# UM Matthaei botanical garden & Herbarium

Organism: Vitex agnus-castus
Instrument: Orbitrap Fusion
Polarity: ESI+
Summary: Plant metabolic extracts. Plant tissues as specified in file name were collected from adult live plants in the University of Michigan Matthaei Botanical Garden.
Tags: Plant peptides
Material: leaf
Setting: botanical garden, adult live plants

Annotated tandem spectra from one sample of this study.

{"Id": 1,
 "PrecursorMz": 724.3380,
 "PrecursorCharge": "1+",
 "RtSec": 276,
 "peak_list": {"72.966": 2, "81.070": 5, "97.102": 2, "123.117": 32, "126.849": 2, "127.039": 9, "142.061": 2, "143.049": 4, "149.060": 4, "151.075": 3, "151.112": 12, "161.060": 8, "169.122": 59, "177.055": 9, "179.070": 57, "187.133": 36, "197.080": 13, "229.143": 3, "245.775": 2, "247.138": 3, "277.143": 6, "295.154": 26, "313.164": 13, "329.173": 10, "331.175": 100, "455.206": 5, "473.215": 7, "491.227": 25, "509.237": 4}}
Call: Likely formula C32H50O17 ([M+NH4]+, ion C32H54NO17+). Estimated probability 0.99.
Peak formulas, by exact mass: 331.175 C16H27O7+; 313.164 C16H25O6+; 295.154 C16H23O5+; 277.143 C16H21O4+; 197.080 C10H13O4+; 187.133 C10H19O3+; 179.070 C10H11O3+; 177.055 C10H9O3+; 169.122 C10H17O2+; 161.060 C10H9O2+; 151.112 C10H15O+; 143.049 C10H7O+; 127.039 C6H7O3+; 123.117 C9H15+; 81.070 C6H9+

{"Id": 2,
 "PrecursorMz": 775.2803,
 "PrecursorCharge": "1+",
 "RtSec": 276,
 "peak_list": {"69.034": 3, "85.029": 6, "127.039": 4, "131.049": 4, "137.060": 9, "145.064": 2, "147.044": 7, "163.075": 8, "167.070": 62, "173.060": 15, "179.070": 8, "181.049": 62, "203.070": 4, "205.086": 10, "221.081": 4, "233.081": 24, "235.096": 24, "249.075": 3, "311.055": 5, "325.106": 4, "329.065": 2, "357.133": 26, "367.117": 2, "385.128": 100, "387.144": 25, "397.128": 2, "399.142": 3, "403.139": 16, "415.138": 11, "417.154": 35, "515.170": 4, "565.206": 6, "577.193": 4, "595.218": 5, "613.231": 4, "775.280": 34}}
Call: Ion formula C38H47O17+; adduct and structure open. Class: Lignan glycosides. Estimated probability 0.97.
Peak formulas, by exact mass: 775.280 C38H47O17+ (precursor); 613.231 C32H37O12+; 595.218 C32H35O11+; 577.193 C28H33O13+; 565.206 C31H33O10+; 417.154 C22H25O8+; 415.138 C22H23O8+; 403.139 C21H23O8+; 387.144 C21H23O7+; 385.128 C21H21O7+; 357.133 C20H21O6+; 311.055 C17H11O6+; 235.096 C13H15O4+; 233.081 C13H13O4+; 221.081 C12H13O4+; 205.086 C12H13O3+; 181.049 C9H9O4+; 179.070 C10H11O3+; 173.060 C11H9O2+; 167.070 C9H11O3+; 163.075 C10H11O2+; 147.044 C9H7O2+; 137.060 C8H9O2+; 131.049 C9H7O+; 85.029 C4H5O2+

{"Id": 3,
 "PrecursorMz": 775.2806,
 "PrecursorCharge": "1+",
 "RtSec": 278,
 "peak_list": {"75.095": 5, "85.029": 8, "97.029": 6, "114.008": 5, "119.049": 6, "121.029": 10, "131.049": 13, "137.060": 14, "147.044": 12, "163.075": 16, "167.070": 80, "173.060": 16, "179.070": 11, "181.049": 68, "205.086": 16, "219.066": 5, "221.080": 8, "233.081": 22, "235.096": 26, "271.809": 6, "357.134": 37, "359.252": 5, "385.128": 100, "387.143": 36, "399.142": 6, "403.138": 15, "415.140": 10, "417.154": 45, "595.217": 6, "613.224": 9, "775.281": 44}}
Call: Ion formula C38H47O17+; adduct and structure open. Class: Lignan glycosides. Estimated probability 0.97.
Peak formulas, by exact mass: 775.281 C38H47O17+ (precursor); 595.217 C32H35O11+; 417.154 C22H25O8+; 415.140 C22H23O8+; 403.138 C21H23O8+; 387.143 C21H23O7+; 385.128 C21H21O7+; 357.134 C20H21O6+; 235.096 C13H15O4+; 233.081 C13H13O4+; 221.080 C12H13O4+; 219.066 C12H11O4+; 205.086 C12H13O3+; 181.049 C9H9O4+; 179.070 C10H11O3+; 173.060 C11H9O2+; 167.070 C9H11O3+; 163.075 C10H11O2+; 147.044 C9H7O2+; 137.060 C8H9O2+; 131.049 C9H7O+; 121.029 C7H5O2+; 119.049 C8H7O+; 97.029 C5H5O2+; 85.029 C4H5O2+

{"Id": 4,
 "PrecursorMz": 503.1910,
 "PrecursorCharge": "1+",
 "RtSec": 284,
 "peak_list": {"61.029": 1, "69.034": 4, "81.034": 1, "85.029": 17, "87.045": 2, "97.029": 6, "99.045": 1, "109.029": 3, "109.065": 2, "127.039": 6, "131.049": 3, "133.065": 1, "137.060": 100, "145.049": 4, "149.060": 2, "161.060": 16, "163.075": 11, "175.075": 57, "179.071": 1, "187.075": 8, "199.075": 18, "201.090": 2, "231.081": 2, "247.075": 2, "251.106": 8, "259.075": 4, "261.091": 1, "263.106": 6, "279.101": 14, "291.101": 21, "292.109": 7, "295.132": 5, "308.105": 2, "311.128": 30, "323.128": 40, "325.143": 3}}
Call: Ion formula C26H31O10+; adduct and structure open. Estimated probability 1.00.
Peak formulas, by exact mass: 323.128 C20H19O4+; 311.128 C19H19O4+; 295.132 C19H19O3+; 291.101 C19H15O3+; 279.101 C18H15O3+; 263.106 C18H15O2+; 251.106 C17H15O2+; 199.075 C13H11O2+; 187.075 C12H11O2+; 175.075 C11H11O2+; 163.075 C10H11O2+; 161.060 C10H9O2+; 137.060 C8H9O2+; 127.039 C6H7O3+; 97.029 C5H5O2+; 85.029 C4H5O2+

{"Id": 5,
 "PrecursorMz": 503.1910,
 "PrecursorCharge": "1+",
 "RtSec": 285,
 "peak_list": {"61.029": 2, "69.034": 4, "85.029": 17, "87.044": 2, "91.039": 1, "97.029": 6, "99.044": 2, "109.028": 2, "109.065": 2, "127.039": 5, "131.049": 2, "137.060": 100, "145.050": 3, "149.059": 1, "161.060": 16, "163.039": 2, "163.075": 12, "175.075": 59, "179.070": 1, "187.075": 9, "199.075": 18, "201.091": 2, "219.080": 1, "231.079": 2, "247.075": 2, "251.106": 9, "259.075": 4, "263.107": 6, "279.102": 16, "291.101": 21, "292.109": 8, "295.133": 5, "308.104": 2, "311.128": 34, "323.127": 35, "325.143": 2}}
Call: Ion formula C26H31O10+; adduct and structure open. Estimated probability 1.00.
Peak formulas, by exact mass: 323.127 C20H19O4+; 311.128 C19H19O4+; 295.133 C19H19O3+; 291.101 C19H15O3+; 279.102 C18H15O3+; 263.107 C18H15O2+; 259.075 C18H11O2+; 251.106 C17H15O2+; 199.075 C13H11O2+; 187.075 C12H11O2+; 175.075 C11H11O2+; 163.075 C10H11O2+; 161.060 C10H9O2+; 137.060 C8H9O2+; 127.039 C6H7O3+; 97.029 C5H5O2+; 85.029 C4H5O2+

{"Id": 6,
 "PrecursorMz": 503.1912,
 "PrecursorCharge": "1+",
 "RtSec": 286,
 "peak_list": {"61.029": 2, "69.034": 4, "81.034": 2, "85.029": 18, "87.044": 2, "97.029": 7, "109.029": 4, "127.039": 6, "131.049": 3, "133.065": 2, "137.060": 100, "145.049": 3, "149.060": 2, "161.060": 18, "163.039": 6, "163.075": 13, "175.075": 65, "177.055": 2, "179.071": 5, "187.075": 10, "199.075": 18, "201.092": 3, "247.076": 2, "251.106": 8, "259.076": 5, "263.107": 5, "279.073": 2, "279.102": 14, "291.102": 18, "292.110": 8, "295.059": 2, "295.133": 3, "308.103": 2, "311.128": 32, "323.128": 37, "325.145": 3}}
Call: Ion formula C26H31O10+; adduct and structure open. Estimated probability 1.00.
Peak formulas, by exact mass: 323.128 C20H19O4+; 311.128 C19H19O4+; 291.102 C19H15O3+; 279.102 C18H15O3+; 263.107 C18H15O2+; 259.076 C18H11O2+; 251.106 C17H15O2+; 199.075 C13H11O2+; 187.075 C12H11O2+; 179.071 C10H11O3+; 175.075 C11H11O2+; 163.075 C10H11O2+; 163.039 C9H7O3+; 161.060 C10H9O2+; 137.060 C8H9O2+; 127.039 C6H7O3+; 97.029 C5H5O2+; 85.029 C4H5O2+

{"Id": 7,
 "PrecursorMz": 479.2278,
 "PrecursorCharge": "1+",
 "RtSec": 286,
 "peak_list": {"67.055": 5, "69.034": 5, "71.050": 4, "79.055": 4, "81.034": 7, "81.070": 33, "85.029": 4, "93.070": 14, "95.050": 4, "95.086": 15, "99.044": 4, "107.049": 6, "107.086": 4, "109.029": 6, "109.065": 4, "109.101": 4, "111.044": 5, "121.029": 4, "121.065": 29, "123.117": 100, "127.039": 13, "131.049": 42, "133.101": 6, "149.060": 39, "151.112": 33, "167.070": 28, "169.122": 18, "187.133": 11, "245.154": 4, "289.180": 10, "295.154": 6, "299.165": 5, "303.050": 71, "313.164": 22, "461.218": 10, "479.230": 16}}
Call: Ion formula C25H35O9+; adduct and structure open. Estimated probability 0.97.
Peak formulas, by exact mass: 479.230 C25H35O9+ (precursor); 461.218 C25H33O8+ (H2O lost); 313.164 C16H25O6+; 299.165 C19H23O3+; 295.154 C16H23O5+; 289.180 C18H25O3+; 245.154 C16H21O2+; 187.133 C10H19O3+; 169.122 C10H17O2+; 167.070 C9H11O3+; 151.112 C10H15O+; 149.060 C9H9O2+; 133.101 C10H13+; 131.049 C9H7O+; 127.039 C6H7O3+; 123.117 C9H15+; 121.065 C8H9O+; 121.029 C7H5O2+; 111.044 C6H7O2+; 109.101 C8H13+; 109.029 C6H5O2+; 107.049 C7H7O+; 99.044 C5H7O2+; 95.086 C7H11+; 95.050 C6H7O+; 93.070 C7H9+; 81.070 C6H9+; 81.034 C5H5O+; 69.034 C4H5O+; 67.055 C5H7+

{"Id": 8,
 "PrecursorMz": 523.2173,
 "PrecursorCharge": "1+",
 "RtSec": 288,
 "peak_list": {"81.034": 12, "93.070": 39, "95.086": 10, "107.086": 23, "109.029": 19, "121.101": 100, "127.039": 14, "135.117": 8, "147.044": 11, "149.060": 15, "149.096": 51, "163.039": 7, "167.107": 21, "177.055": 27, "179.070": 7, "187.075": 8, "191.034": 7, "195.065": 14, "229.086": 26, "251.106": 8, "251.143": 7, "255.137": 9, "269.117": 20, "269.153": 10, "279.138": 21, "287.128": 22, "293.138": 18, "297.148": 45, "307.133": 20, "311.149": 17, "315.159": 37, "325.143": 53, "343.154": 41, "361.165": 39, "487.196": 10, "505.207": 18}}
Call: Ion formula C26H35O11+; adduct and structure open. Estimated probability 1.00.
Peak formulas, by exact mass: 505.207 C26H33O10+ (H2O lost); 487.196 C26H31O9+ (2 H2O lost); 361.165 C20H25O6+; 343.154 C20H23O5+; 325.143 C20H21O4+; 315.159 C19H23O4+; 311.149 C16H23O6+; 297.148 C19H21O3+; 293.138 C16H21O5+; 287.128 C17H19O4+; 279.138 C19H19O2+; 269.153 C18H21O2+; 269.117 C17H17O3+; 255.137 C17H19O2+; 251.143 C18H19O+; 251.106 C17H15O2+; 229.086 C14H13O3+; 195.065 C10H11O4+; 191.034 C10H7O4+; 187.075 C12H11O2+; 179.070 C10H11O3+; 177.055 C10H9O3+; 167.107 C10H15O2+; 163.039 C9H7O3+; 149.096 C10H13O+; 149.060 C9H9O2+; 147.044 C9H7O2+; 135.117 C10H15+; 127.039 C6H7O3+; 121.101 C9H13+; 109.029 C6H5O2+; 107.086 C8H11+; 95.086 C7H11+; 93.070 C7H9+; 81.034 C5H5O+

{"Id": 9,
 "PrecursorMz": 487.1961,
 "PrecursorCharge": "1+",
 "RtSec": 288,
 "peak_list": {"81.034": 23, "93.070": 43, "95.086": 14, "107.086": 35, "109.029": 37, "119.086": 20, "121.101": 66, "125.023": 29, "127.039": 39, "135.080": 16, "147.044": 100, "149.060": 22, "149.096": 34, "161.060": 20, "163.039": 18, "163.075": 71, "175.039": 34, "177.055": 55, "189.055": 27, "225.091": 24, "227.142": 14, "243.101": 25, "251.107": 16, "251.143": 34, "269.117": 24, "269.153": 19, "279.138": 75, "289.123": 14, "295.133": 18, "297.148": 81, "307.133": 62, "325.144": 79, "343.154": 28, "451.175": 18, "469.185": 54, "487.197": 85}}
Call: Ion formula C26H31O9+; adduct and structure open. Estimated probability 0.92.
Peak formulas, by exact mass: 487.197 C26H31O9+ (precursor); 469.185 C26H29O8+ (H2O lost); 451.175 C26H27O7+ (2 H2O lost); 343.154 C20H23O5+; 325.144 C20H21O4+; 307.133 C20H19O3+; 297.148 C19H21O3+; 295.133 C19H19O3+; 289.123 C20H17O2+; 279.138 C19H19O2+; 269.153 C18H21O2+; 269.117 C17H17O3+; 251.143 C18H19O+; 251.107 C17H15O2+; 243.101 C15H15O3+; 227.142 C16H19O+; 225.091 C15H13O2+; 189.055 C11H9O3+; 177.055 C10H9O3+; 175.039 C10H7O3+; 163.075 C10H11O2+; 163.039 C9H7O3+; 161.060 C10H9O2+; 149.096 C10H13O+; 149.060 C9H9O2+; 147.044 C9H7O2+; 135.080 C9H11O+; 127.039 C6H7O3+; 125.023 C6H5O3+; 121.101 C9H13+; 119.086 C9H11+; 109.029 C6H5O2+; 107.086 C8H11+; 95.086 C7H11+; 93.070 C7H9+; 81.034 C5H5O+

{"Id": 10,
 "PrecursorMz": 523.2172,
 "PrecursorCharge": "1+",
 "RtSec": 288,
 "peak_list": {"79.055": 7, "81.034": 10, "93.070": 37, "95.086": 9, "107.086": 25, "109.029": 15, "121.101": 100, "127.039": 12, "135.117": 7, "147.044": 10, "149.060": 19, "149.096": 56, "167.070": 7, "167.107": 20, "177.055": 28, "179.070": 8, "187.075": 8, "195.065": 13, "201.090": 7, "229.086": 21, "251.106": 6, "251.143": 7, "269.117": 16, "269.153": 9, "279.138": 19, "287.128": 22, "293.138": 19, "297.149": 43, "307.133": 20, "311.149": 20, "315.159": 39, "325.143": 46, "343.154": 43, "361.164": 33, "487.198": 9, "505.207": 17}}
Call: Ion formula C26H35O11+; adduct and structure open. Estimated probability 1.00.
Peak formulas, by exact mass: 505.207 C26H33O10+ (H2O lost); 487.198 C26H31O9+ (2 H2O lost); 361.164 C20H25O6+; 343.154 C20H23O5+; 325.143 C20H21O4+; 315.159 C19H23O4+; 311.149 C16H23O6+; 297.149 C19H21O3+; 293.138 C16H21O5+; 287.128 C17H19O4+; 279.138 C19H19O2+; 269.153 C18H21O2+; 269.117 C17H17O3+; 251.143 C18H19O+; 251.106 C17H15O2+; 229.086 C14H13O3+; 201.090 C13H13O2+; 195.065 C10H11O4+; 187.075 C12H11O2+; 179.070 C10H11O3+; 177.055 C10H9O3+; 167.107 C10H15O2+; 167.070 C9H11O3+; 149.096 C10H13O+; 149.060 C9H9O2+; 147.044 C9H7O2+; 135.117 C10H15+; 127.039 C6H7O3+; 121.101 C9H13+; 109.029 C6H5O2+; 107.086 C8H11+; 95.086 C7H11+; 93.070 C7H9+; 81.034 C5H5O+; 79.055 C6H7+

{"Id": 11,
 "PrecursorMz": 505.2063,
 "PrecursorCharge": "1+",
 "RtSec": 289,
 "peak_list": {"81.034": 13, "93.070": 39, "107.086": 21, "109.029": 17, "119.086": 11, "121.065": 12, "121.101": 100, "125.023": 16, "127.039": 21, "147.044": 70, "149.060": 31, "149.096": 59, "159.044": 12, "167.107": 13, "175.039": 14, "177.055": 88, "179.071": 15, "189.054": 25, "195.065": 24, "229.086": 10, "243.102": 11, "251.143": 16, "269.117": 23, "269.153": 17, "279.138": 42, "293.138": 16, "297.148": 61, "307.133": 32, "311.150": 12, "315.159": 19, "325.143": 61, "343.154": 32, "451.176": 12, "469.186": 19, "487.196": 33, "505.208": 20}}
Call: Ion formula C26H33O10+; adduct and structure open. Estimated probability 0.99.
Peak formulas, by exact mass: 505.208 C26H33O10+ (precursor); 487.196 C26H31O9+ (H2O lost); 469.186 C26H29O8+ (2 H2O lost); 451.176 C26H27O7+ (3 H2O lost); 343.154 C20H23O5+; 325.143 C20H21O4+; 315.159 C19H23O4+; 311.150 C16H23O6+; 307.133 C20H19O3+; 297.148 C19H21O3+; 293.138 C16H21O5+; 279.138 C19H19O2+; 269.153 C18H21O2+; 269.117 C17H17O3+; 251.143 C18H19O+; 243.102 C15H15O3+; 229.086 C14H13O3+; 195.065 C10H11O4+; 189.054 C11H9O3+; 179.071 C10H11O3+; 177.055 C10H9O3+; 175.039 C10H7O3+; 167.107 C10H15O2+; 159.044 C10H7O2+; 149.096 C10H13O+; 149.060 C9H9O2+; 147.044 C9H7O2+; 127.039 C6H7O3+; 125.023 C6H5O3+; 121.101 C9H13+; 121.065 C8H9O+; 119.086 C9H11+; 109.029 C6H5O2+; 107.086 C8H11+; 93.070 C7H9+; 81.034 C5H5O+

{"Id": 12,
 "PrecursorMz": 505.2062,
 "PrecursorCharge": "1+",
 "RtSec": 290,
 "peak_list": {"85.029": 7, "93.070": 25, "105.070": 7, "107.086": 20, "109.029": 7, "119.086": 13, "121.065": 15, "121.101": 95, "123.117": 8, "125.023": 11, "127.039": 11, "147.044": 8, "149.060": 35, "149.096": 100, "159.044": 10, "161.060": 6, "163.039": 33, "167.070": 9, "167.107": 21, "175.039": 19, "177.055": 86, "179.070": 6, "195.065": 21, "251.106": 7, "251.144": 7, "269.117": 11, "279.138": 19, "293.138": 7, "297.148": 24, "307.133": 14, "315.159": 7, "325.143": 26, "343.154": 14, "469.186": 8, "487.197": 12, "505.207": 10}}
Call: Ion formula C26H33O10+; adduct and structure open. Estimated probability 0.99.
Peak formulas, by exact mass: 505.207 C26H33O10+ (precursor); 487.197 C26H31O9+ (H2O lost); 469.186 C26H29O8+ (2 H2O lost); 343.154 C20H23O5+; 325.143 C20H21O4+; 315.159 C19H23O4+; 307.133 C20H19O3+; 297.148 C19H21O3+; 293.138 C16H21O5+; 279.138 C19H19O2+; 269.117 C17H17O3+; 251.144 C18H19O+; 251.106 C17H15O2+; 195.065 C10H11O4+; 179.070 C10H11O3+; 177.055 C10H9O3+; 175.039 C10H7O3+; 167.107 C10H15O2+; 167.070 C9H11O3+; 163.039 C9H7O3+; 161.060 C10H9O2+; 159.044 C10H7O2+; 149.096 C10H13O+; 149.060 C9H9O2+; 147.044 C9H7O2+; 127.039 C6H7O3+; 125.023 C6H5O3+; 123.117 C9H15+; 121.101 C9H13+; 121.065 C8H9O+; 119.086 C9H11+; 109.029 C6H5O2+; 107.086 C8H11+; 105.070 C8H9+; 93.070 C7H9+; 85.029 C4H5O2+

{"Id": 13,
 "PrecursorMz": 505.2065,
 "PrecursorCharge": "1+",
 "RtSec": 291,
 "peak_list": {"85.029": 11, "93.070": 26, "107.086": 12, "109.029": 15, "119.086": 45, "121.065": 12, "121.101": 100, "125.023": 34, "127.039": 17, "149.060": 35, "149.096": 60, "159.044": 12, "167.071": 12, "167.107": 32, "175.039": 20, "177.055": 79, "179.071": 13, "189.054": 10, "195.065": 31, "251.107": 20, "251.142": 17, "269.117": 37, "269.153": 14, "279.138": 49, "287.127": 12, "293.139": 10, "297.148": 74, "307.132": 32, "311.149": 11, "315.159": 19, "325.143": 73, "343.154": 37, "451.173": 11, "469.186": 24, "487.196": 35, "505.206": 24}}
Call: Ion formula C26H33O10+; adduct and structure open. Estimated probability 0.99.
Peak formulas, by exact mass: 505.206 C26H33O10+ (precursor); 487.196 C26H31O9+ (H2O lost); 469.186 C26H29O8+ (2 H2O lost); 343.154 C20H23O5+; 325.143 C20H21O4+; 315.159 C19H23O4+; 311.149 C16H23O6+; 307.132 C20H19O3+; 297.148 C19H21O3+; 293.139 C16H21O5+; 287.127 C17H19O4+; 279.138 C19H19O2+; 269.153 C18H21O2+; 269.117 C17H17O3+; 251.142 C18H19O+; 251.107 C17H15O2+; 195.065 C10H11O4+; 189.054 C11H9O3+; 179.071 C10H11O3+; 177.055 C10H9O3+; 175.039 C10H7O3+; 167.107 C10H15O2+; 167.071 C9H11O3+; 159.044 C10H7O2+; 149.096 C10H13O+; 149.060 C9H9O2+; 127.039 C6H7O3+; 125.023 C6H5O3+; 121.101 C9H13+; 121.065 C8H9O+; 119.086 C9H11+; 109.029 C6H5O2+; 107.086 C8H11+; 93.070 C7H9+; 85.029 C4H5O2+

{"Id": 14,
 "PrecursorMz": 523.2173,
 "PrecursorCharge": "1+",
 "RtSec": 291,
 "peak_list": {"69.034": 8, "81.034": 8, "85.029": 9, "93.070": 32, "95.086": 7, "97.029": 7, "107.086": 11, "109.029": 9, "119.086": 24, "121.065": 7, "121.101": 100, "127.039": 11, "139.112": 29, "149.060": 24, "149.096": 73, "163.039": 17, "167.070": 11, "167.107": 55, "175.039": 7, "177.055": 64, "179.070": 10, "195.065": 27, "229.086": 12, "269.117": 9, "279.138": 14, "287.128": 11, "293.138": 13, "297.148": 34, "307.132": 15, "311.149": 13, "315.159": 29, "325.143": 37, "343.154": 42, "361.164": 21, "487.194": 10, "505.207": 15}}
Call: Ion formula C26H35O11+; adduct and structure open. Estimated probability 1.00.
Peak formulas, by exact mass: 505.207 C26H33O10+ (H2O lost); 361.164 C20H25O6+; 343.154 C20H23O5+; 325.143 C20H21O4+; 315.159 C19H23O4+; 311.149 C16H23O6+; 297.148 C19H21O3+; 293.138 C16H21O5+; 287.128 C17H19O4+; 279.138 C19H19O2+; 269.117 C17H17O3+; 229.086 C14H13O3+; 195.065 C10H11O4+; 179.070 C10H11O3+; 177.055 C10H9O3+; 175.039 C10H7O3+; 167.107 C10H15O2+; 167.070 C9H11O3+; 163.039 C9H7O3+; 149.096 C10H13O+; 149.060 C9H9O2+; 139.112 C9H15O+; 127.039 C6H7O3+; 121.101 C9H13+; 121.065 C8H9O+; 119.086 C9H11+; 109.029 C6H5O2+; 107.086 C8H11+; 97.029 C5H5O2+; 95.086 C7H11+; 93.070 C7H9+; 85.029 C4H5O2+; 81.034 C5H5O+; 69.034 C4H5O+

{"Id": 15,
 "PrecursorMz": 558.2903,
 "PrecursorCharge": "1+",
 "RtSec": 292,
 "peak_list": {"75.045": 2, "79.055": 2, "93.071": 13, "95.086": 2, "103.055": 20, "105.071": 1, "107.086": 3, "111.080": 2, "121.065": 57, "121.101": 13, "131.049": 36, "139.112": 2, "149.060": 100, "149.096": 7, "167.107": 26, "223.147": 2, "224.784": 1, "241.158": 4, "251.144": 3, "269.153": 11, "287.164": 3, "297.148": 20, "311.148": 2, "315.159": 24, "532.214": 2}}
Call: Likely formula C27H40O11 ([M+NH4]+, ion C27H44NO11+). Class: Prenol lipids. Estimated probability 0.99.
Peak formulas, by exact mass: 297.148 C19H21O3+; 269.153 C18H21O2+; 167.107 C10H15O2+; 149.096 C10H13O+; 149.060 C9H9O2+; 131.049 C9H7O+; 121.101 C9H13+; 121.065 C8H9O+; 103.055 C8H7+; 93.071 C7H9+

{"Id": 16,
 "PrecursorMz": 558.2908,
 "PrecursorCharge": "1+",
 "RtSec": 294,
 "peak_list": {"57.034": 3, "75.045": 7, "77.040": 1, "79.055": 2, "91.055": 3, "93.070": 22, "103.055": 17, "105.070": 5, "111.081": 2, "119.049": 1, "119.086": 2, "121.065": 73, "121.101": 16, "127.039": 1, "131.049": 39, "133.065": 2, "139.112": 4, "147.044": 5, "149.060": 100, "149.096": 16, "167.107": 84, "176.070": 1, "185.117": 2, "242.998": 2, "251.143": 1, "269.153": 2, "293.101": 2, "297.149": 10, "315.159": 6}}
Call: Likely formula C27H40O11 ([M+NH4]+, ion C27H44NO11+). Class: Prenol lipids. Estimated probability 0.98.
Peak formulas, by exact mass: 297.149 C19H21O3+; 167.107 C10H15O2+; 149.096 C10H13O+; 149.060 C9H9O2+; 147.044 C9H7O2+; 131.049 C9H7O+; 121.101 C9H13+; 121.065 C8H9O+; 105.070 C8H9+; 103.055 C8H7+; 93.070 C7H9+; 75.045 C3H7O2+

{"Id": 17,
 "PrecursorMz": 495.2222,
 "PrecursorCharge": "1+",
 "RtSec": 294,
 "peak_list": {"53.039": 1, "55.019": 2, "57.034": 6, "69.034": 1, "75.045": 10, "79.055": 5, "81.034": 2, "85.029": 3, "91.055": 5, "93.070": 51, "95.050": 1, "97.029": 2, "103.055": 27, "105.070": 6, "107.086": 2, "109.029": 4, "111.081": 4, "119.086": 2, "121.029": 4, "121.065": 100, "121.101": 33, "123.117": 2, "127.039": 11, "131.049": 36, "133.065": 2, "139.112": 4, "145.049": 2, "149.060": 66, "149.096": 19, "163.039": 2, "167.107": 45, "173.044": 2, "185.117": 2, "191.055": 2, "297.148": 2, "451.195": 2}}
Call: Ion formula C25H35O10+; adduct and structure open. Class: Prenol lipids. Estimated probability 1.00.
Peak formulas, by exact mass: 167.107 C10H15O2+; 149.096 C10H13O+; 149.060 C9H9O2+; 139.112 C9H15O+; 131.049 C9H7O+; 127.039 C6H7O3+; 121.101 C9H13+; 121.065 C8H9O+; 121.029 C7H5O2+; 105.070 C8H9+; 103.055 C8H7+; 93.070 C7H9+; 91.055 C7H7+; 79.055 C6H7+; 75.045 C3H7O2+; 57.034 C3H5O+

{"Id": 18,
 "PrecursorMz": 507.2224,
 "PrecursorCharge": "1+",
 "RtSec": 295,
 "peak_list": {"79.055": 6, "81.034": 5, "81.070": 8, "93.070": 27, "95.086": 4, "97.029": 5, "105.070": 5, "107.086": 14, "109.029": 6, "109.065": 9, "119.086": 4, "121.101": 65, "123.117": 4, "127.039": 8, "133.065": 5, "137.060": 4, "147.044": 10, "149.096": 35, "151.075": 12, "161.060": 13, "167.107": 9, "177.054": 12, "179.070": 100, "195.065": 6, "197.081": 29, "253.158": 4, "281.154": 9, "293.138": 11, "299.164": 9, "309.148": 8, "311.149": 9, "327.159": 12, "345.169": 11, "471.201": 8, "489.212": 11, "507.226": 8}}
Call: Ion formula C26H35O10+; adduct and structure open. Estimated probability 1.00.
Peak formulas, by exact mass: 507.226 C26H35O10+ (precursor); 489.212 C26H33O9+ (H2O lost); 471.201 C26H31O8+ (2 H2O lost); 345.169 C20H25O5+; 327.159 C20H23O4+; 311.149 C16H23O6+; 309.148 C20H21O3+; 299.164 C19H23O3+; 293.138 C16H21O5+; 281.154 C19H21O2+; 197.081 C10H13O4+; 195.065 C10H11O4+; 179.070 C10H11O3+; 177.054 C10H9O3+; 167.107 C10H15O2+; 161.060 C10H9O2+; 151.075 C9H11O2+; 149.096 C10H13O+; 147.044 C9H7O2+; 133.065 C9H9O+; 127.039 C6H7O3+; 121.101 C9H13+; 119.086 C9H11+; 109.065 C7H9O+; 109.029 C6H5O2+; 107.086 C8H11+; 105.070 C8H9+; 97.029 C5H5O2+; 93.070 C7H9+; 81.070 C6H9+; 81.034 C5H5O+; 79.055 C6H7+
